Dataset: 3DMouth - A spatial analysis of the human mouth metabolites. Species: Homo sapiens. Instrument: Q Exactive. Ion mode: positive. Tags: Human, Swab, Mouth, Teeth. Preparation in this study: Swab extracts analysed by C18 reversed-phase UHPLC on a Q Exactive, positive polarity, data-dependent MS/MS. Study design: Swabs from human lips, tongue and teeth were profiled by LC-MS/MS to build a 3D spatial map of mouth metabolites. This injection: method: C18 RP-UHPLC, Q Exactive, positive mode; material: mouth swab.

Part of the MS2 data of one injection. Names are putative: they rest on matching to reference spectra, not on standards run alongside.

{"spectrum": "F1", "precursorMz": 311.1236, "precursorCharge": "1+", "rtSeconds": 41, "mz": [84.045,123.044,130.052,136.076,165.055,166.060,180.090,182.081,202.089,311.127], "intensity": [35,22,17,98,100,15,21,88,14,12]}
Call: Glutamyltyrosine, C14H18N2O6, [M+H]+, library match (level 2). SMILES NC(CCC(O)=NC(Cc1ccc(O)cc1)C(=O)O)C(=O)O. Compound class: Organic acids and derivatives / Carboxylic acids and derivatives.
Annotated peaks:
  m/z 84.045 C4H6NO+
  m/z 123.044 C7H7O2+
  m/z 136.076 C8H10NO+ tyrosine immonium
  m/z 165.055 C9H9O3+ (*C(Cc1ccc(O)cc1)C(=O)O)
  m/z 182.081 C9H12NO3+
  m/z 311.127 precursor

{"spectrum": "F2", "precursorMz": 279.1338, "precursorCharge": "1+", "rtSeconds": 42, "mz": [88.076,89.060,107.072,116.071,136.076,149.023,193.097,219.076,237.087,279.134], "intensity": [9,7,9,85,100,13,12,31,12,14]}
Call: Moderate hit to tyrosyl-proline, NC(Cc1ccc(O)cc1)C(=O)N1CCCC1C(=O)O; C14H18N2O4 as [M+H]+. The formula is firmer than the structure. (Organic acids and derivatives > Carboxylic acids and derivatives).
Annotated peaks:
  m/z 116.071 C5H10NO2+
  m/z 136.076 C8H10NO+
  m/z 149.023 C8H5O3+
  m/z 279.134 precursor

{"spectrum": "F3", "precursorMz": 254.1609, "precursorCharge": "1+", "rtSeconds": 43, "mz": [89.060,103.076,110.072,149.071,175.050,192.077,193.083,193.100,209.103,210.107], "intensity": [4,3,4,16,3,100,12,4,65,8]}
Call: No confident match or formula.

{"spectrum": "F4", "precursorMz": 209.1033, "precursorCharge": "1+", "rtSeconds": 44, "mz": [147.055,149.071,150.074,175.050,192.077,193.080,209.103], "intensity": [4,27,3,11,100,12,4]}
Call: Ion formula C9H13N4O2+; adduct and structure open.
Annotated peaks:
  m/z 149.071 C8H9N2O+
  m/z 192.077 C9H10N3O2+
  m/z 209.103 precursor

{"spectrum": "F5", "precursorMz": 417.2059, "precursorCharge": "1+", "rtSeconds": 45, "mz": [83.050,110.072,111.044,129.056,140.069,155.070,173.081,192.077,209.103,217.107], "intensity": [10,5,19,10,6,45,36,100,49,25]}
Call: Unassigned.

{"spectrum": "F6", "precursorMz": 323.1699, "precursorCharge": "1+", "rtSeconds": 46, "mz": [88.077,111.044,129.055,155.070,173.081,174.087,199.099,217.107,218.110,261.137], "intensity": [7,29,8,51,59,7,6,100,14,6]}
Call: Ion formula C14H27O8+; adduct and structure open. Class: Fatty Acyls.
Annotated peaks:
  m/z 111.044 C6H7O2+
  m/z 129.055 C6H9O3+
  m/z 217.107 C10H17O5+

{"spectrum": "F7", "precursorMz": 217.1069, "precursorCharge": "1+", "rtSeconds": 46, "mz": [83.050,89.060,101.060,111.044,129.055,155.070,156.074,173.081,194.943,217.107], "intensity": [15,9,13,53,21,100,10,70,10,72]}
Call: Ion formula C10H17O5+; adduct and structure open.
Annotated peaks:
  m/z 83.050 C5H7O+
  m/z 89.060 C4H9O2+
  m/z 101.060 C5H9O2+
  m/z 111.044 C6H7O2+
  m/z 129.055 C6H9O3+
  m/z 217.107 precursor

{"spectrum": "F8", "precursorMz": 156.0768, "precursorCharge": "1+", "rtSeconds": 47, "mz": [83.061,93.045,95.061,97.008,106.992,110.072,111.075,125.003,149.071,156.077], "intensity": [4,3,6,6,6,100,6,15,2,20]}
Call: C6H9N3O2, seen as [M+H]+; assigned to histidine, NC(Cc1c[nH]cn1)C(=O)O. Class: Carboxylic acids and derivatives.
Chance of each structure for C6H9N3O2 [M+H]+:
  histidine, NC(Cc1c[nH]cn1)C(=O)O: 0.94
  none of these: 0.06
Annotated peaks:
  m/z 95.061 C5H7N2+
  m/z 110.072 C5H8N3+ histidine immonium
  m/z 156.077 precursor

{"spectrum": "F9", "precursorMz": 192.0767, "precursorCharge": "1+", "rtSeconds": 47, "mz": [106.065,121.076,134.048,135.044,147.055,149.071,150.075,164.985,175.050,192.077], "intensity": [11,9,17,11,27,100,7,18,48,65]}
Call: Ion formula C9H10N3O2+; adduct and structure open.
Annotated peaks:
  m/z 106.065 C7H8N+
  m/z 121.076 C7H9N2+
  m/z 134.048 C7H6N2O+•
  m/z 135.044 C8H7O2+
  m/z 147.055 C8H7N2O+
  m/z 149.071 C8H9N2O+
  m/z 175.050 C9H7N2O2+
  m/z 192.077 precursor

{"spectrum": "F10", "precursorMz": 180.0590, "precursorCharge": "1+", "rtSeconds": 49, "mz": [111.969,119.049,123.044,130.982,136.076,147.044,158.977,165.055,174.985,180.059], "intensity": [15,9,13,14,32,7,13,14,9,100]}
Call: Unknown.

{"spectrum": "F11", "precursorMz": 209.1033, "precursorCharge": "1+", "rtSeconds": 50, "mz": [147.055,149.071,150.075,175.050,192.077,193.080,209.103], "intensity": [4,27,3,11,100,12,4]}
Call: Ion formula C9H13N4O2+; adduct and structure open.
Annotated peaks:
  m/z 147.055 C8H7N2O+
  m/z 149.071 C8H9N2O+
  m/z 192.077 C9H10N3O2+
  m/z 209.103 precursor

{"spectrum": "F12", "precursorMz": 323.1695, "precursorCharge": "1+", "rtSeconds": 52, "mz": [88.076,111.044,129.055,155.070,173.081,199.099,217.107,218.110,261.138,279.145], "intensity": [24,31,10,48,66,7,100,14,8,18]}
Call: Ion formula C14H27O8+; adduct and structure open. Class: Fatty Acyls.
Annotated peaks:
  m/z 111.044 C6H7O2+
  m/z 129.055 C6H9O3+
  m/z 217.107 C10H17O5+
  m/z 279.145 C12H23O7+

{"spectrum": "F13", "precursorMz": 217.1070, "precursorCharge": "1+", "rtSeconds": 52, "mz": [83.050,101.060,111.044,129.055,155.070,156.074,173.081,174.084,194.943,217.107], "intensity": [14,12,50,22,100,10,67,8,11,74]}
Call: Ion formula C10H17O5+; adduct and structure open.
Annotated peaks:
  m/z 83.050 C5H7O+
  m/z 101.060 C5H9O2+
  m/z 111.044 C6H7O2+
  m/z 129.055 C6H9O3+
  m/z 217.107 precursor

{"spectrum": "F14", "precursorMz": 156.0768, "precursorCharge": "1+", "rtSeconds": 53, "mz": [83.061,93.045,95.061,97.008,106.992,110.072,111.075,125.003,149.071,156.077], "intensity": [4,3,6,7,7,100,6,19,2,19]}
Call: C6H9N3O2, seen as [M+H]+; assigned to histidine, NC(Cc1c[nH]cn1)C(=O)O. Class: Carboxylic acids and derivatives.
Chance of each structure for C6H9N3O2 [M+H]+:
  histidine, NC(Cc1c[nH]cn1)C(=O)O: 0.94
  none of these: 0.06
Annotated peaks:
  m/z 95.061 C5H7N2+
  m/z 110.072 C5H8N3+ histidine immonium
  m/z 156.077 precursor

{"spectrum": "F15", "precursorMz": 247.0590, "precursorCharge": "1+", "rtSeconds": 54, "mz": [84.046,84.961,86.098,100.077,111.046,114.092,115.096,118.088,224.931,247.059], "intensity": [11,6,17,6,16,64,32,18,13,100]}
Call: Not annotated.

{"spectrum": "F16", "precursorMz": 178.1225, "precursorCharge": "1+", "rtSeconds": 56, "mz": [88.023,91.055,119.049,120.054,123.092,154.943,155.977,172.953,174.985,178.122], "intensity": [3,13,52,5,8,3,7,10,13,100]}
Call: Ion formula C11H16NO+; adduct and structure open.
Annotated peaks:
  m/z 91.055 C7H7+
  m/z 119.049 C8H7O+
  m/z 178.122 precursor

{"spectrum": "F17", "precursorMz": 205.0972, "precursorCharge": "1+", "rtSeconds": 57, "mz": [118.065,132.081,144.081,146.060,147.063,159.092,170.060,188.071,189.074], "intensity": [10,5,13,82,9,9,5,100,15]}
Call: Neutral formula C11H12N2O2 ([M+H]+); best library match Tryptophan, SMILES NC(Cc1c[nH]c2ccccc12)C(=O)O. The isomer O=C(O)CNCc1c[nH]c2ccccc12 fits about as well. (Organoheterocyclic compounds > Indoles and derivatives).
Annotated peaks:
  m/z 118.065 C8H8N+
  m/z 132.081 C9H10N+
  m/z 144.081 C10H10N+
  m/z 146.060 C9H8NO+
  m/z 159.092 C10H11N2+
  m/z 170.060 C11H8NO+
  m/z 188.071 C11H10NO2+

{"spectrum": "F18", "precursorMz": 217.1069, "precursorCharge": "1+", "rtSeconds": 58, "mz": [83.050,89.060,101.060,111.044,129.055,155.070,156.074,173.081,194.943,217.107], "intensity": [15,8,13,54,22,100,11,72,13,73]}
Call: Ion formula C10H17O5+; adduct and structure open. May be an in-source fragment.
Annotated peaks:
  m/z 83.050 C5H7O+
  m/z 89.060 C4H9O2+
  m/z 101.060 C5H9O2+
  m/z 111.044 C6H7O2+
  m/z 129.055 C6H9O3+
  m/z 217.107 precursor

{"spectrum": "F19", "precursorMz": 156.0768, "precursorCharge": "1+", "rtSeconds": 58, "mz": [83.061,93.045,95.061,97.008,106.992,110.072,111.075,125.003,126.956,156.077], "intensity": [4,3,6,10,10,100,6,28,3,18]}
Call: C6H9N3O2, seen as [M+H]+; assigned to histidine, NC(Cc1c[nH]cn1)C(=O)O. Class: Carboxylic acids and derivatives.
Chance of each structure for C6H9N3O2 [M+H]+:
  histidine, NC(Cc1c[nH]cn1)C(=O)O: 0.94
  none of these: 0.06
Annotated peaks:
  m/z 83.061 C4H7N2+ (*Cc1c[nH]cn1)
  m/z 95.061 C5H7N2+
  m/z 110.072 C5H8N3+ histidine immonium
  m/z 156.077 precursor

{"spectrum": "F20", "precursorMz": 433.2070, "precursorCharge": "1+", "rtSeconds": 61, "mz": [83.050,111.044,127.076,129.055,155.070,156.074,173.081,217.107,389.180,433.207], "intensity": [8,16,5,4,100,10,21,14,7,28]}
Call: Ion formula C20H33O10+; adduct and structure open. Class: Carboxylic acids and derivatives.
Annotated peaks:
  m/z 83.050 C5H7O+
  m/z 111.044 C6H7O2+
  m/z 127.076 C7H11O2+
  m/z 129.055 C6H9O3+
  m/z 217.107 C10H17O5+
  m/z 389.180 C18H29O9+
  m/z 433.207 precursor

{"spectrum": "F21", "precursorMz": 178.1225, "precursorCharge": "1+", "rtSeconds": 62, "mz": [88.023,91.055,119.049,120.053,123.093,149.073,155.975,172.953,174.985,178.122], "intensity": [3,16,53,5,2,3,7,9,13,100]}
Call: Ion formula C11H16NO+; adduct and structure open.
Annotated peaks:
  m/z 91.055 C7H7+
  m/z 119.049 C8H7O+
  m/z 178.122 precursor

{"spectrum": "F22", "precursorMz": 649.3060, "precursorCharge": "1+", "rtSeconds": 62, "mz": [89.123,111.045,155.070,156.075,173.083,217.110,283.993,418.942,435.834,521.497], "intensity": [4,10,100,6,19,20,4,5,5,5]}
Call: Not annotated.

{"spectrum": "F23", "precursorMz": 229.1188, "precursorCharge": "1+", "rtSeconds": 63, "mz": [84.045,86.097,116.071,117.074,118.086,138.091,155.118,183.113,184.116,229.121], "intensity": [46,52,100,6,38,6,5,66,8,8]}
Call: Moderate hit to Pyroglutamylvaline, CC(C)C(NC(=O)C1CCC(=O)N1)C(=O)O; C10H16N2O4 as [M+H]+. The formula is firmer than the structure. Compound class: Organic acids and derivatives > Carboxylic acids and derivatives.
Annotated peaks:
  m/z 84.045 C4H6NO+
  m/z 86.097 C5H12N+
  m/z 116.071 C5H10NO2+
  m/z 118.086 C5H12NO2+
  m/z 138.091 C8H12NO+
  m/z 155.118 C8H15N2O+
  m/z 183.113 C9H15N2O2+
  m/z 229.121 precursor

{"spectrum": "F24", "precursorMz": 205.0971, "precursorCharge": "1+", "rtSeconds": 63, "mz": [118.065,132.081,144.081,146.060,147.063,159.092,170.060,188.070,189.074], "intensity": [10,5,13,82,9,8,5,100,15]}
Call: Level 2: Tryptophan | C11H12N2O2 | [M+H]+ | NC(Cc1c[nH]c2ccccc12)C(=O)O The isomer O=C(O)CNCc1c[nH]c2ccccc12 fits about as well. Compound class: Organoheterocyclic compounds / Indoles and derivatives.
Annotated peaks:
  m/z 118.065 C8H8N+
  m/z 132.081 C9H10N+
  m/z 144.081 C10H10N+
  m/z 146.060 C9H8NO+
  m/z 159.092 C10H11N2+
  m/z 170.060 C11H8NO+
  m/z 188.070 C11H10NO2+

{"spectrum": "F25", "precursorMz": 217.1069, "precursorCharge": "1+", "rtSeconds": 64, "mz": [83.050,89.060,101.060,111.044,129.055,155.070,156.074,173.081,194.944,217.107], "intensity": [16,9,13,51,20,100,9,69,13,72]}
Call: Ion formula C10H17O5+; adduct and structure open. May be an in-source fragment.
Annotated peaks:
  m/z 83.050 C5H7O+
  m/z 89.060 C4H9O2+
  m/z 101.060 C5H9O2+
  m/z 111.044 C6H7O2+
  m/z 129.055 C6H9O3+
  m/z 217.107 precursor

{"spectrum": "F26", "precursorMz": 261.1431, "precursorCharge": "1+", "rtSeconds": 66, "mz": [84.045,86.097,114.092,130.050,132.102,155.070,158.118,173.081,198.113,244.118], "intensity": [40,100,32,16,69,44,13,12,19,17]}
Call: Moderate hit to gamma-Glutamylleucine, CC(C)CC(N=C(O)CCC(N)C(=O)O)C(=O)O; C11H20N2O5 as [M+H]+. The formula is firmer than the structure. Compound class: Organic acids and derivatives / Carboxylic acids and derivatives.
Annotated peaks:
  m/z 84.045 C4H6NO+
  m/z 86.097 C5H12N+
  m/z 130.050 C5H8NO3+
  m/z 132.102 C6H14NO2+
  m/z 198.113 C10H16NO3+
  m/z 244.118 C11H18NO5+

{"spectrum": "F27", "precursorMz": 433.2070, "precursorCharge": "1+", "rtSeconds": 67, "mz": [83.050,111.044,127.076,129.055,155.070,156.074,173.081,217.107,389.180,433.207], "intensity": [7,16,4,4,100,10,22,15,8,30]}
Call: Ion formula C20H33O10+; adduct and structure open. Class: Carboxylic acids and derivatives.
Annotated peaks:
  m/z 83.050 C5H7O+
  m/z 111.044 C6H7O2+
  m/z 127.076 C7H11O2+
  m/z 129.055 C6H9O3+
  m/z 217.107 C10H17O5+
  m/z 389.180 C18H29O9+
  m/z 433.207 precursor

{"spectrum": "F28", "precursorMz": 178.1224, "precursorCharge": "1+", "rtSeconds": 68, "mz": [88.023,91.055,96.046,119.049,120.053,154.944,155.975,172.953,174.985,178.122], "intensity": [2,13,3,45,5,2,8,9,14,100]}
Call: Ion formula C11H16NO+; adduct and structure open.
Annotated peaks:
  m/z 91.055 C7H7+
  m/z 119.049 C8H7O+
  m/z 178.122 precursor

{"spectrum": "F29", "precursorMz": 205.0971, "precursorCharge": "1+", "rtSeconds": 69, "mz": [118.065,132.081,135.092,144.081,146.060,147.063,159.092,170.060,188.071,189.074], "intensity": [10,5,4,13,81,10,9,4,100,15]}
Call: [M+H]+, C11H12N2O2, c1(CC(N)C(=O)O)c[nH]c2ccccc12, Tryptophan [level 2] The spectrum does not separate it from O=C(O)CNCc1c[nH]c2ccccc12. Compound class: Organoheterocyclic compounds / Indoles and derivatives.
Annotated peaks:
  m/z 118.065 C8H8N+
  m/z 132.081 C9H10N+
  m/z 144.081 C10H10N+
  m/z 146.060 C9H8NO+
  m/z 159.092 C10H11N2+
  m/z 170.060 C11H8NO+
  m/z 188.071 C11H10NO2+

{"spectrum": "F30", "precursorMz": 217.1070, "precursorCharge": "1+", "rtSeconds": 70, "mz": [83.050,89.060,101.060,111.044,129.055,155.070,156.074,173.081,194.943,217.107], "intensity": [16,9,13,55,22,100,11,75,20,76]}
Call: Ion formula C10H17O5+; adduct and structure open. May be an in-source fragment.
Annotated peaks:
  m/z 83.050 C5H7O+
  m/z 89.060 C4H9O2+
  m/z 101.060 C5H9O2+
  m/z 111.044 C6H7O2+
  m/z 129.055 C6H9O3+
  m/z 217.107 precursor
